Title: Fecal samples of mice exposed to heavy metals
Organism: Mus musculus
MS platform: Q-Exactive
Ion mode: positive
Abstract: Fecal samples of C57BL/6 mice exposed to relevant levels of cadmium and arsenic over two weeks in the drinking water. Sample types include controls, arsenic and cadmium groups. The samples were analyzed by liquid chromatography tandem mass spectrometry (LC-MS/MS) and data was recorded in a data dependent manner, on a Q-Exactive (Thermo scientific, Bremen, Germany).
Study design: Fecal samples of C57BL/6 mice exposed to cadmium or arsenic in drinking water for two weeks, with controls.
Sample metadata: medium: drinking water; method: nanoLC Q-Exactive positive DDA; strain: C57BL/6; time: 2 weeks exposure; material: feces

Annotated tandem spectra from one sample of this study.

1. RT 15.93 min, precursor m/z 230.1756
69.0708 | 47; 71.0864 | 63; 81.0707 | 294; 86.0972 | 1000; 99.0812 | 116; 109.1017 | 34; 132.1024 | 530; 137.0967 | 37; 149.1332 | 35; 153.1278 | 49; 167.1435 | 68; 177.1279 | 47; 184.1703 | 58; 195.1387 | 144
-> Composition C12H24NO3+; not identified further. Likely class: Carboxylic acids and derivatives.
Peak assignments: 195.1387 C12H19O2+; 184.1703 C11H22NO+; 177.1279 C12H17O+; 167.1435 C11H19O+; 153.1278 C10H17O+; 132.1024 C6H14NO2+; 99.0812 C6H11O+; 86.0972 C5H12N+; 81.0707 C6H9+; 71.0864 C5H11+; 69.0708 C5H9+

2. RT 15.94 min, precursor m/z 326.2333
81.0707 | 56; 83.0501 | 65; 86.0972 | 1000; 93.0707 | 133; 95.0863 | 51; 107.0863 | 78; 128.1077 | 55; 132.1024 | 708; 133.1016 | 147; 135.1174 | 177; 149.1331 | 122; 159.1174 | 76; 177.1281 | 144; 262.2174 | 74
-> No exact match. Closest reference: JA-L-Ile, CCC=CCC1C(=O)CCC1CC(=O)NC(C(=O)O)C(C)CC ([M+H]+ 324.2169), shifted by +2.0157 (+H2). Formula C18H31NO4, [M+H]+. The link is tentative.
Peak assignments: 262.2174 C17H28NO+; 177.1281 C12H17O+; 149.1331 C11H17+; 135.1174 C10H15+; 133.1016 C10H13+; 132.1024 C6H14NO2+; 128.1077 C7H14NO+; 107.0863 C8H11+; 95.0863 C7H11+; 93.0707 C7H9+; 86.0972 C5H12N+; 83.0501 C5H7O+; 81.0707 C6H9+

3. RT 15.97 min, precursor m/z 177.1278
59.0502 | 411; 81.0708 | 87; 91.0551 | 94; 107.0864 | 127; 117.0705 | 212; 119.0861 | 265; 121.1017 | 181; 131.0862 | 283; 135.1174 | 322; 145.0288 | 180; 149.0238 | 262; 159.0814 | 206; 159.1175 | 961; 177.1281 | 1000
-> Composition C12H17O+; not identified further.
Peak assignments: 177.1281 C12H17O+ (precursor); 159.1175 C12H15+; 135.1174 C10H15+; 131.0862 C10H11+; 121.1017 C9H13+; 119.0861 C9H11+; 117.0705 C9H9+; 107.0864 C8H11+; 91.0551 C7H7+; 81.0708 C6H9+; 59.0502 C3H7O+

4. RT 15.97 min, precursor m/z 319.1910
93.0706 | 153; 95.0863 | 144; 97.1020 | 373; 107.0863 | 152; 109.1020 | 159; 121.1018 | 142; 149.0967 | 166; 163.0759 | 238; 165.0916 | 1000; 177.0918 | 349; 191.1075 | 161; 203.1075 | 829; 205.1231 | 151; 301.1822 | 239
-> Composition C19H27O4+; not identified further.
Peak assignments: 301.1822 C19H25O3+; 205.1231 C13H17O2+; 203.1075 C13H15O2+; 191.1075 C12H15O2+; 177.0918 C11H13O2+; 165.0916 C10H13O2+; 163.0759 C10H11O2+; 149.0967 C10H13O+; 121.1018 C9H13+; 109.1020 C8H13+; 107.0863 C8H11+; 97.1020 C7H13+; 95.0863 C7H11+; 93.0706 C7H9+

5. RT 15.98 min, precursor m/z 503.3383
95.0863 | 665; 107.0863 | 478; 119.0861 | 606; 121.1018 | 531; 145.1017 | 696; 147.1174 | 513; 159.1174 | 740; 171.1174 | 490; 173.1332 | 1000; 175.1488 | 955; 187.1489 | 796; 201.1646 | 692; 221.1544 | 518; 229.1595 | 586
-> Tentative: ilexgeninA (C30H46O6, [M+H]+), CC1CCC2(C(=O)O)CCC3(C)C(=CCC4C5(C)CCC(O)C(C)(C(=O)O)C5CCC43C)C2C1(C)O, or a close isomer. (Prenol lipids).
Peak assignments: 221.1544 C14H21O2+; 201.1646 C15H21+; 187.1489 C14H19+; 175.1488 C13H19+; 173.1332 C13H17+; 171.1174 C13H15+; 159.1174 C12H15+; 147.1174 C11H15+; 145.1017 C11H13+; 121.1018 C9H13+; 119.0861 C9H11+; 107.0863 C8H11+; 95.0863 C7H11+

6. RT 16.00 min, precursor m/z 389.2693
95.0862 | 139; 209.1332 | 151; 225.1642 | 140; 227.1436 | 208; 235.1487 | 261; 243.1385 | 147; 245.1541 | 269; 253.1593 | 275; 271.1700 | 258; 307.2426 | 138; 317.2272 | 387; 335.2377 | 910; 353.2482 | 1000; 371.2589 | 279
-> Composition C24H37O4+; not identified further. Likely class: Steroids and steroid derivatives.
Peak assignments: 371.2589 C24H35O3+; 353.2482 C24H33O2+; 335.2377 C24H31O+; 317.2272 C24H29+; 307.2426 C23H31+; 271.1700 C18H23O2+; 245.1541 C16H21O2+; 243.1385 C16H19O2+; 227.1436 C16H19O+; 225.1642 C17H21+; 209.1332 C16H17+; 95.0862 C7H11+

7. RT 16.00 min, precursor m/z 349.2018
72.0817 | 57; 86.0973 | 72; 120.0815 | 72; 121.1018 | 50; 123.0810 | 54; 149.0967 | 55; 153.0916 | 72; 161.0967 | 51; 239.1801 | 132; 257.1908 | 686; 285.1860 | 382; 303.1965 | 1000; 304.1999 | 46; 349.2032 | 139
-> Likely formula C20H28O5 ([M+H]+, ion C20H29O5+).
Structure candidates for C20H28O5 [M+H]+, most likely first: Gibberellin A53, C=C1CC23CC1(O)CCC2C1(C)CCCC(C)(C(=O)O)C1C3C(=O)O 4%; C=C1CC23CC1CCC2C1(CO)CCCC(C)(C(=O)O)C1C3C(=O)O 4%; C=C1CC2(C=O)CC1CCC2C1(C)CCCC(C)(C(=O)O)C1C(=O)O 3%; none of these 89%
Peak assignments: 349.2032 C20H29O5+ (precursor); 303.1965 C19H27O3+; 285.1860 C19H25O2+; 257.1908 C18H25O+; 239.1801 C18H23+; 161.0967 C11H13O+; 153.0916 C9H13O2+; 149.0967 C10H13O+; 123.0810 C8H11O+; 121.1018 C9H13+

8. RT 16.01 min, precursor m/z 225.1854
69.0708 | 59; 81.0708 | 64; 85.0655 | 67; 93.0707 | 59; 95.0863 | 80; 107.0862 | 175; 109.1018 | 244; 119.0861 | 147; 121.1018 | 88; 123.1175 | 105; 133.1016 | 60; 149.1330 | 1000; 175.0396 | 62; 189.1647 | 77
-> Likely formula C14H24O2 ([M+H]+, ion C14H25O2+).
Peak assignments: 189.1647 C14H21+; 149.1330 C11H17+; 123.1175 C9H15+; 121.1018 C9H13+; 119.0861 C9H11+; 109.1018 C8H13+; 107.0862 C8H11+; 95.0863 C7H11+; 93.0707 C7H9+; 85.0655 C5H9O+; 81.0708 C6H9+; 69.0708 C5H9+

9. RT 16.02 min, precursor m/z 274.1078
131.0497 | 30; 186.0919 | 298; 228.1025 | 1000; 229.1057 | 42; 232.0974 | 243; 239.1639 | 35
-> Likely formula C15H15NO4 ([M+H]+, ion C15H16NO4+). Likely class: Carboxylic acids and derivatives.
Peak assignments: 232.0974 C13H14NO3+; 228.1025 C14H14NO2+; 186.0919 C12H12NO+

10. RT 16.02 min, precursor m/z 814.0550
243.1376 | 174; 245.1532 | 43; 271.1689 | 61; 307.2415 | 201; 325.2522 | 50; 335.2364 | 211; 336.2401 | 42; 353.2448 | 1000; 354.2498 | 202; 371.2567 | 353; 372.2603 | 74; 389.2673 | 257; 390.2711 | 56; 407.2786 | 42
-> Unknown.

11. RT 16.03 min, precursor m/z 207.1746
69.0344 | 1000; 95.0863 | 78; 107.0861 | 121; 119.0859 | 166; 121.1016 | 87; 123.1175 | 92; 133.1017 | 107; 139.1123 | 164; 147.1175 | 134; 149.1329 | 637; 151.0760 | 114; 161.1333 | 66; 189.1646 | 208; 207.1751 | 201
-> Composition C14H23O+; not identified further.
Peak assignments: 207.1751 C14H23O+ (precursor); 189.1646 C14H21+; 161.1333 C12H17+; 149.1329 C11H17+; 147.1175 C11H15+; 139.1123 C9H15O+; 133.1017 C10H13+; 123.1175 C9H15+; 121.1016 C9H13+; 119.0859 C9H11+; 107.0861 C8H11+; 95.0863 C7H11+; 69.0344 C4H5O+

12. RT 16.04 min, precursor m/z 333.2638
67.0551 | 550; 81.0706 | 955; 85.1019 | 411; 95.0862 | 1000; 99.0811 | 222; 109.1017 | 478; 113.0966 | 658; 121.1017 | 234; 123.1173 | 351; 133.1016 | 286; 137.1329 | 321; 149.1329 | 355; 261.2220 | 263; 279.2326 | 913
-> Likely formula C18H36O5 ([M+H]+, ion C18H37O5+). Likely class: Fatty Acyls.
Structure candidates for C18H36O5 [M+H]+, most likely first: CCCCCC(O)C(O)CC(O)CCCCCCCCC(=O)O (in silico) 5%; 9,10,13-trihydroxystearic acid, CCCCCC(O)CCC(O)C(O)CCCCCCCC(=O)O 4%; 9,12,13-trihydroxyoctadecanoic acid, CCCCCC(O)C(O)CCC(O)CCCCCCCC(=O)O (in silico) 3%; none of these 88%
Peak assignments: 279.2326 C18H31O2+; 261.2220 C18H29O+; 149.1329 C11H17+; 137.1329 C10H17+; 133.1016 C10H13+; 123.1173 C9H15+; 121.1017 C9H13+; 113.0966 C7H13O+; 109.1017 C8H13+; 99.0811 C6H11O+; 95.0862 C7H11+; 85.1019 C6H13+; 81.0706 C6H9+; 67.0551 C5H7+

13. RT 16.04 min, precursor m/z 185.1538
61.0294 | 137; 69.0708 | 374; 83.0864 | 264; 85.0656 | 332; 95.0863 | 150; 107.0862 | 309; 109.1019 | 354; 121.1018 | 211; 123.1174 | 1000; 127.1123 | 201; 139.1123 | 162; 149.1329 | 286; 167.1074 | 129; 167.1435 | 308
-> Likely formula C11H20O2 ([M+H]+, ion C11H21O2+).
Peak assignments: 167.1435 C11H19O+; 149.1329 C11H17+; 139.1123 C9H15O+; 127.1123 C8H15O+; 123.1174 C9H15+; 121.1018 C9H13+; 109.1019 C8H13+; 107.0862 C8H11+; 95.0863 C7H11+; 85.0656 C5H9O+; 83.0864 C6H11+; 69.0708 C5H9+; 61.0294 C2H5O2+

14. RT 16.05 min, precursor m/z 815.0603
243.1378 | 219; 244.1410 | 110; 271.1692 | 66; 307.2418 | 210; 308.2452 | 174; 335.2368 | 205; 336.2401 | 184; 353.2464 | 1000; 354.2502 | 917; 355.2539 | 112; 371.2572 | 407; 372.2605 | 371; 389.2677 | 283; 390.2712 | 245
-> Not annotated.

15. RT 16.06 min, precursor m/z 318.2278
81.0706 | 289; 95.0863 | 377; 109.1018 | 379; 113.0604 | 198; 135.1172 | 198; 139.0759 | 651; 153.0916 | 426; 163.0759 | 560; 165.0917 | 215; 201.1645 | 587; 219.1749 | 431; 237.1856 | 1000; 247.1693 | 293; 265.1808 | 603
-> Likely formula C16H28O5 ([M+NH4]+, ion C16H32NO5+).
Peak assignments: 265.1808 C16H25O3+; 237.1856 C15H25O2+; 219.1749 C15H23O+; 201.1645 C15H21+; 165.0917 C10H13O2+; 163.0759 C10H11O2+; 153.0916 C9H13O2+; 139.0759 C8H11O2+; 135.1172 C10H15+; 113.0604 C6H9O2+; 109.1018 C8H13+; 95.0863 C7H11+; 81.0706 C6H9+

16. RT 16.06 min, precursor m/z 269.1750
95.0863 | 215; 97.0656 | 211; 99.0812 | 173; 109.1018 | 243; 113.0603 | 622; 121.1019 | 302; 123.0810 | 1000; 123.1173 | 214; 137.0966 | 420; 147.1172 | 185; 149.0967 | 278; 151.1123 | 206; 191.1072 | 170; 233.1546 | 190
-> Composition C15H25O4+; not identified further.
Peak assignments: 233.1546 C15H21O2+; 191.1072 C12H15O2+; 151.1123 C10H15O+; 149.0967 C10H13O+; 147.1172 C11H15+; 137.0966 C9H13O+; 123.1173 C9H15+; 123.0810 C8H11O+; 121.1019 C9H13+; 113.0603 C6H9O2+; 109.1018 C8H13+; 99.0812 C6H11O+; 97.0656 C6H9O+; 95.0863 C7H11+

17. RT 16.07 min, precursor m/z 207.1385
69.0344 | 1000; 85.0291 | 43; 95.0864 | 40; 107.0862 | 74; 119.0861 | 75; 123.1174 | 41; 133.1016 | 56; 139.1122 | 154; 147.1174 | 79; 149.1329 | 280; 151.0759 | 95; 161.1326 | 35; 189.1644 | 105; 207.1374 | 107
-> Composition C13H19O2+; not identified further.
Peak assignments: 207.1374 C13H19O2+ (precursor); 151.0759 C9H11O2+; 149.1329 C11H17+; 147.1174 C11H15+; 139.1122 C9H15O+; 133.1016 C10H13+; 123.1174 C9H15+; 119.0861 C9H11+; 107.0862 C8H11+; 95.0864 C7H11+; 85.0291 C4H5O2+; 69.0344 C4H5O+

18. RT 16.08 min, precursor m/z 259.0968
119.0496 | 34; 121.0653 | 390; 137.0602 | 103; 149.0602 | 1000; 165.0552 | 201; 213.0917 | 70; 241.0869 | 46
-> Composition C15H15O4+; not identified further. Likely class: Stilbenes.
Peak assignments: 241.0869 C15H13O3+; 213.0917 C14H13O2+; 165.0552 C9H9O3+; 149.0602 C9H9O2+; 137.0602 C8H9O2+; 121.0653 C8H9O+

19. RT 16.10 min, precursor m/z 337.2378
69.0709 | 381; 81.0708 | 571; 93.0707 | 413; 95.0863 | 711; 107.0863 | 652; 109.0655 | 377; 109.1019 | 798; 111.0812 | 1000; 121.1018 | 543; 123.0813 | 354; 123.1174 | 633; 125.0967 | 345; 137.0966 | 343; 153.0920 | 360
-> Composition C20H33O4+; not identified further.
Peak assignments: 153.0920 C9H13O2+; 137.0966 C9H13O+; 125.0967 C8H13O+; 123.1174 C9H15+; 123.0813 C8H11O+; 121.1018 C9H13+; 111.0812 C7H11O+; 109.1019 C8H13+; 109.0655 C7H9O+; 107.0863 C8H11+; 95.0863 C7H11+; 93.0707 C7H9+; 81.0708 C6H9+; 69.0709 C5H9+

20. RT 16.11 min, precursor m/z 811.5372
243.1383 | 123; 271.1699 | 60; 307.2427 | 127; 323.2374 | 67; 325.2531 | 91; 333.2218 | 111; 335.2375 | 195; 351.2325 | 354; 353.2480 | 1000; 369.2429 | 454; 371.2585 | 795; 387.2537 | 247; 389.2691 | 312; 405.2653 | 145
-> No annotation.

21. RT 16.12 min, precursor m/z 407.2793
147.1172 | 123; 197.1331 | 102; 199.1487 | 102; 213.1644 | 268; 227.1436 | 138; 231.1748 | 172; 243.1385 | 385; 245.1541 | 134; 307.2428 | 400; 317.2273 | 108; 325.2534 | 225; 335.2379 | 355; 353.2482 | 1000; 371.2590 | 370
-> Putatively 3-alpha-7-beta-12-keto (C24H38O5, [M+H]+): CC(CCC(=O)O)C1CCC2C3C(O)CC4CC(O)CCC4(C)C3CC(=O)C12C.
Peak assignments: 371.2590 C24H35O3+; 353.2482 C24H33O2+; 335.2379 C24H31O+; 325.2534 C23H33O+; 317.2273 C24H29+; 307.2428 C23H31+; 245.1541 C16H21O2+; 231.1748 C16H23O+; 213.1644 C16H21+; 199.1487 C15H19+; 197.1331 C15H17+; 147.1172 C11H15+

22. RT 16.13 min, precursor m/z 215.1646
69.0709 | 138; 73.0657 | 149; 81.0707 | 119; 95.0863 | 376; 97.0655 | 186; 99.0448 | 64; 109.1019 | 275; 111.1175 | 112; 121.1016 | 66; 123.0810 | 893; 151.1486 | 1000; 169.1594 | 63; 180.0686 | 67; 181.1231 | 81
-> Composition C12H23O3+; not identified further.
Peak assignments: 181.1231 C11H17O2+; 169.1594 C11H21O+; 151.1486 C11H19+; 121.1016 C9H13+; 111.1175 C8H15+; 109.1019 C8H13+; 99.0448 C5H7O2+; 97.0655 C6H9O+; 95.0863 C7H11+; 81.0707 C6H9+; 73.0657 C4H9O+; 69.0709 C5H9+

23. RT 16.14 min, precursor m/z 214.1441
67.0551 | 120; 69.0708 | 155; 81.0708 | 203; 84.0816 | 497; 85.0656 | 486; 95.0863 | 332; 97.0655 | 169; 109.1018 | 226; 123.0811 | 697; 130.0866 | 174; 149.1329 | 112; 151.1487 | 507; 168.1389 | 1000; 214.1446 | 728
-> Likely formula C11H19NO3 ([M+H]+, ion C11H20NO3+).
Peak assignments: 214.1446 C11H20NO3+ (precursor); 168.1389 C10H18NO+; 130.0866 C6H12NO2+; 123.0811 C8H11O+; 109.1018 C8H13+; 97.0655 C6H9O+; 95.0863 C7H11+; 85.0656 C5H9O+; 84.0816 C5H10N+; 81.0708 C6H9+; 69.0708 C5H9+; 67.0551 C5H7+

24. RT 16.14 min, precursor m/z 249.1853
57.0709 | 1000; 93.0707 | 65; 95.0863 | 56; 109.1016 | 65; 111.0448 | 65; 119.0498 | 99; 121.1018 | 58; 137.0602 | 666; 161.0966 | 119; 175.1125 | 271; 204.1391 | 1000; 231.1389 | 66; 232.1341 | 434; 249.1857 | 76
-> Likely formula C16H24O2 ([M+H]+, ion C16H25O2+).
Peak assignments: 249.1857 C16H25O2+ (precursor); 175.1125 C12H15O+; 161.0966 C11H13O+; 137.0602 C8H9O2+; 121.1018 C9H13+; 119.0498 C8H7O+; 111.0448 C6H7O2+; 109.1016 C8H13+; 95.0863 C7H11+; 93.0707 C7H9+; 57.0709 C4H9+

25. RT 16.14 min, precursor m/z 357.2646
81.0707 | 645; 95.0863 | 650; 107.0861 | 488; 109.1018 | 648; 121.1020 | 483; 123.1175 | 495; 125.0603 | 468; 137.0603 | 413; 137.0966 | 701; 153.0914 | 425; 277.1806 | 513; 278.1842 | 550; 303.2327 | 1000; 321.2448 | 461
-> Likely formula C20H36O5 ([M+H]+, ion C20H37O5+).
Peak assignments: 321.2448 C20H33O3+; 303.2327 C20H31O2+; 277.1806 C17H25O3+; 153.0914 C9H13O2+; 137.0966 C9H13O+; 137.0603 C8H9O2+; 125.0603 C7H9O2+; 123.1175 C9H15+; 121.1020 C9H13+; 109.1018 C8H13+; 107.0861 C8H11+; 95.0863 C7H11+; 81.0707 C6H9+

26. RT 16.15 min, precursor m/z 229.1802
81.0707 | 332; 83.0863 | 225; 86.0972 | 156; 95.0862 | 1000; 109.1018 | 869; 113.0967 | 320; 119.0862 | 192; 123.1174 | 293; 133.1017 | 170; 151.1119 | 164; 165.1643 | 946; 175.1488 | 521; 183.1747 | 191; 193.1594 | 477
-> The ion is best explained as C13H25O3+.
Peak assignments: 193.1594 C13H21O+; 183.1747 C12H23O+; 175.1488 C13H19+; 165.1643 C12H21+; 151.1119 C10H15O+; 133.1017 C10H13+; 123.1174 C9H15+; 119.0862 C9H11+; 113.0967 C7H13O+; 109.1018 C8H13+; 95.0862 C7H11+; 83.0863 C6H11+; 81.0707 C6H9+

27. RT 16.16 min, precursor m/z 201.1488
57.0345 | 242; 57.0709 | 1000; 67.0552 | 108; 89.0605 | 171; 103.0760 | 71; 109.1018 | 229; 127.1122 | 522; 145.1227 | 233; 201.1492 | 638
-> Composition C11H21O3+; not identified further.
Peak assignments: 201.1492 C11H21O3+ (precursor); 145.1227 C8H17O2+; 127.1122 C8H15O+; 109.1018 C8H13+; 103.0760 C5H11O2+; 67.0552 C5H7+; 57.0709 C4H9+; 57.0345 C3H5O+

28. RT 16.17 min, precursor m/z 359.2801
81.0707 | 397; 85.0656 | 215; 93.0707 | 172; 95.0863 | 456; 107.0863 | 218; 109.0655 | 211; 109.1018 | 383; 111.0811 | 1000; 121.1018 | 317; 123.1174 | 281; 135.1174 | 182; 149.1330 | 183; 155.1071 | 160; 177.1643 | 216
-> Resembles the [M+H]+ spectrum of FA 18:1;O2 (m/z 315.2530); the precursor differs by +C2H4O. Formula C20H38O5, [M+H]+. The scaffold is a hypothesis.
Peak assignments: 155.1071 C9H15O2+; 149.1330 C11H17+; 135.1174 C10H15+; 123.1174 C9H15+; 121.1018 C9H13+; 111.0811 C7H11O+; 109.1018 C8H13+; 107.0863 C8H11+; 95.0863 C7H11+; 93.0707 C7H9+; 85.0656 C5H9O+; 81.0707 C6H9+

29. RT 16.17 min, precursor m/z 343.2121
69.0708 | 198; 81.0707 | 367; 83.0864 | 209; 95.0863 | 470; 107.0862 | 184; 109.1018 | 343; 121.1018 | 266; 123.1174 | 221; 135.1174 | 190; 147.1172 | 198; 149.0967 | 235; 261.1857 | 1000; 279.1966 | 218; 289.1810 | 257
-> Likely formula C18H30O6 ([M+H]+, ion C18H31O6+).
Peak assignments: 289.1810 C18H25O3+; 279.1966 C17H27O3+; 261.1857 C17H25O2+; 149.0967 C10H13O+; 147.1172 C11H15+; 135.1174 C10H15+; 123.1174 C9H15+; 121.1018 C9H13+; 109.1018 C8H13+; 107.0862 C8H11+; 95.0863 C7H11+; 83.0864 C6H11+; 81.0707 C6H9+; 69.0708 C5H9+

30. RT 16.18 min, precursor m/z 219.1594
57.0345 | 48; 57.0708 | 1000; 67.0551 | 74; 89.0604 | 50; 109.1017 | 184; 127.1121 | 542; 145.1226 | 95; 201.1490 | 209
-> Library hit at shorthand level: MG 8:0 | C11H22O4 | [M+H]+. The spectrum gives chain length, not branching or attachment site.
Peak assignments: 201.1490 C11H21O3+; 145.1226 C8H17O2+; 127.1121 C8H15O+; 109.1017 C8H13+; 89.0604 C4H9O2+; 67.0551 C5H7+; 57.0708 C4H9+; 57.0345 C3H5O+

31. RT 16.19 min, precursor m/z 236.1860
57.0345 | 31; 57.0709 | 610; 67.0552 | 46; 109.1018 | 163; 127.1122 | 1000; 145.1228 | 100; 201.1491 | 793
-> Composition C11H26NO4+; not identified further.
Peak assignments: 201.1491 C11H21O3+; 145.1228 C8H17O2+; 127.1122 C8H15O+; 109.1018 C8H13+; 67.0552 C5H7+; 57.0709 C4H9+

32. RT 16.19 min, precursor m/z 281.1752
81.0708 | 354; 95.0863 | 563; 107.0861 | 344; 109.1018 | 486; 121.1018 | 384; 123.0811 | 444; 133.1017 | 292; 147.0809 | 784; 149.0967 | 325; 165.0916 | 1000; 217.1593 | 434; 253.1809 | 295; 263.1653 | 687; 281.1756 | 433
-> Composition C16H25O4+; not identified further.
Peak assignments: 281.1756 C16H25O4+ (precursor); 263.1653 C16H23O3+; 253.1809 C15H25O3+; 217.1593 C15H21O+; 165.0916 C10H13O2+; 149.0967 C10H13O+; 147.0809 C10H11O+; 133.1017 C10H13+; 123.0811 C8H11O+; 121.1018 C9H13+; 109.1018 C8H13+; 107.0861 C8H11+; 95.0863 C7H11+; 81.0708 C6H9+

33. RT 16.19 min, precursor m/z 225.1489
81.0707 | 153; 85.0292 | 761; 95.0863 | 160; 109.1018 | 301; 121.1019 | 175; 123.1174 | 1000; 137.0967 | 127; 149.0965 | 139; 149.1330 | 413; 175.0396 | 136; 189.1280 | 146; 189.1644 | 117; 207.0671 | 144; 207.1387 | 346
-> Composition C13H21O3+; not identified further.
Peak assignments: 207.1387 C13H19O2+; 189.1280 C13H17O+; 149.1330 C11H17+; 149.0965 C10H13O+; 137.0967 C9H13O+; 123.1174 C9H15+; 121.1019 C9H13+; 109.1018 C8H13+; 95.0863 C7H11+; 85.0292 C4H5O2+; 81.0707 C6H9+
